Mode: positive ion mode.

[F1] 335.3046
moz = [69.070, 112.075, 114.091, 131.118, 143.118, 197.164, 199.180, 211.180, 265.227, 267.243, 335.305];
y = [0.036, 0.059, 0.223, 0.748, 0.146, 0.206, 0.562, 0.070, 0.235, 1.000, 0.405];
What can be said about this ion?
C21H39N2O+; most likely C21H38N2O as [M+H]+. No structure assigned. Confidence 0.87. Elutes at 8.2 min.
Fragment ions: 335.305 = C21H39N2O+ precursor; 267.243 = C16H31N2O+; 265.227 = C16H29N2O+; 211.180 = C12H23N2O+; 199.180 = C11H23N2O+; 197.164 = C11H21N2O+; 143.118 = C7H15N2O+; 131.118 = C6H15N2O+; 114.091 = C6H12NO+; 112.075 = C6H10NO+
Structure candidates for C21H38N2O [M+H]+, most likely first: CC(=O)NCCCCN(CC=C(C)C)CC=C(C)CCC=C(C)C (in silico) 0.15; something else 0.85

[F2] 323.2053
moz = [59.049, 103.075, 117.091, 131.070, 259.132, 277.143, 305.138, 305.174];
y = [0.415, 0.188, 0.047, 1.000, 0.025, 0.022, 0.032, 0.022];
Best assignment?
C15H31O7+; most likely C15H30O7 as [M+H]+. No structure assigned. Class: Organooxygen compounds. Confidence 0.96. Elutes at 8.2 min.
Fragment ions: 131.070 = C6H11O3+; 117.091 = C6H13O2+; 103.075 = C5H11O2+; 59.049 = C3H7O+
Structure candidates for C15H30O7 [M+H]+, most likely first: CC(O)COC(C)COC(C)COC(C)COC(C)C(=O)O (in silico) 0.16; CC(O)COC(C)COC(C)COC(C)COCCC(=O)O 0.03; something else 0.81

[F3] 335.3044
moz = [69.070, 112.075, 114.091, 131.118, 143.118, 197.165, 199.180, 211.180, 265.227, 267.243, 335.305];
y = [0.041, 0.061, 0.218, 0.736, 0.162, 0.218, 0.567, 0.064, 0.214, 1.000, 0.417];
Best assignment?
C21H39N2O+; most likely C21H38N2O as [M+H]+. No structure assigned. Confidence 0.87. Elutes at 8.2 min.
Fragment ions: 335.305 = C21H39N2O+ precursor; 267.243 = C16H31N2O+; 265.227 = C16H29N2O+; 211.180 = C12H23N2O+; 199.180 = C11H23N2O+; 197.165 = C11H21N2O+; 143.118 = C7H15N2O+; 131.118 = C6H15N2O+; 114.091 = C6H12NO+; 112.075 = C6H10NO+; 69.070 = C5H9+
Structure candidates for C21H38N2O [M+H]+, most likely first: CC(=O)NCCCCN(CC=C(C)C)CC=C(C)CCC=C(C)C (in silico) 0.15; something else 0.85

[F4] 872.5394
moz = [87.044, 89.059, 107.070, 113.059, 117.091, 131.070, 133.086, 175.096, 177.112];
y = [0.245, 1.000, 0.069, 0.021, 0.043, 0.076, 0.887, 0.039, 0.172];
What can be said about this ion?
C38H82NO20+; most likely C38H78O20 as [M+NH4]+. No structure assigned. Class: Organooxygen compounds. Confidence 0.92. Elutes at 8.2 min.
Fragment ions: 177.112 = C8H17O4+; 133.086 = C6H13O3+; 131.070 = C6H11O3+; 117.091 = C6H13O2+; 107.070 = C4H11O3+; 89.059 = C4H9O2+; 87.044 = C4H7O2+
Structure candidates for C38H78O20 [M+NH4]+, most likely first: OCCOCCOCCOCCOCCOCCOCCOCCOCCOCCOCCOCCOCCOCCOCCOCCOCCOCCOCCO 0.61; something else 0.39

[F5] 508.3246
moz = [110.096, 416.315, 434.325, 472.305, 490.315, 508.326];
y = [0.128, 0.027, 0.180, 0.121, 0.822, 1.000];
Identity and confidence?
Composition C28H46NO7+; not identified further. Confidence 1.00. Elutes at 8.4 min.
Fragment ions: 508.326 = C28H46NO7+ precursor; 490.315 = C28H44NO6+; 472.305 = C28H42NO5+; 434.325 = C26H44NO4+; 110.096 = C7H12N+

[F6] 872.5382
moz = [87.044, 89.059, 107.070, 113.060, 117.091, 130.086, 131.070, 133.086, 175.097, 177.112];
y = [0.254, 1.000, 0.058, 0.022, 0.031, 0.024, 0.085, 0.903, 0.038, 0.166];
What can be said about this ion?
C38H82NO20+; most likely C38H78O20 as [M+NH4]+. No structure assigned. Class: Organooxygen compounds. Confidence 0.92. Elutes at 8.3 min.
Fragment ions: 177.112 = C8H17O4+; 133.086 = C6H13O3+; 131.070 = C6H11O3+; 107.070 = C4H11O3+; 89.059 = C4H9O2+; 87.044 = C4H7O2+
Structure candidates for C38H78O20 [M+NH4]+, most likely first: OCCOCCOCCOCCOCCOCCOCCOCCOCCOCCOCCOCCOCCOCCOCCOCCOCCOCCOCCO 0.61; something else 0.39

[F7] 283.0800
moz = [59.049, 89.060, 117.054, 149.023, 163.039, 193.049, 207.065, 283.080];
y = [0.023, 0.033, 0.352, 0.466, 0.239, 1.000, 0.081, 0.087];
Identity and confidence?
Composition C13H15O7+; not identified further. Class: Benzene and substituted derivatives. Confidence 0.95. Elutes at 8.4 min.
Fragment ions: 283.080 = C13H15O7+ precursor; 207.065 = C11H11O4+; 193.049 = C10H9O4+; 163.039 = C9H7O3+; 149.023 = C8H5O3+; 117.054 = C5H9O3+

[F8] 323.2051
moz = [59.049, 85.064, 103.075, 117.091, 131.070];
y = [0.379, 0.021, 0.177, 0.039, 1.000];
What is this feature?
C15H31O7+; most likely C15H30O7 as [M+H]+. No structure assigned. Class: Organooxygen compounds. Confidence 0.98. Elutes at 8.2 min.
Fragment ions: 131.070 = C6H11O3+; 103.075 = C5H11O2+; 59.049 = C3H7O+
Structure candidates for C15H30O7 [M+H]+, most likely first: CC(O)COC(C)COC(C)COC(C)COC(C)C(=O)O (in silico) 0.16; CC(O)COC(C)COC(C)COC(C)COCCC(=O)O 0.03; something else 0.81

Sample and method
Source given for the study: environmental samples
Mass spectrometer: LTQ Orbitrap Elite
Material: bulk seawater dissolved organic matter
Extract: solid phase extraction, PPL 200 mg
Study: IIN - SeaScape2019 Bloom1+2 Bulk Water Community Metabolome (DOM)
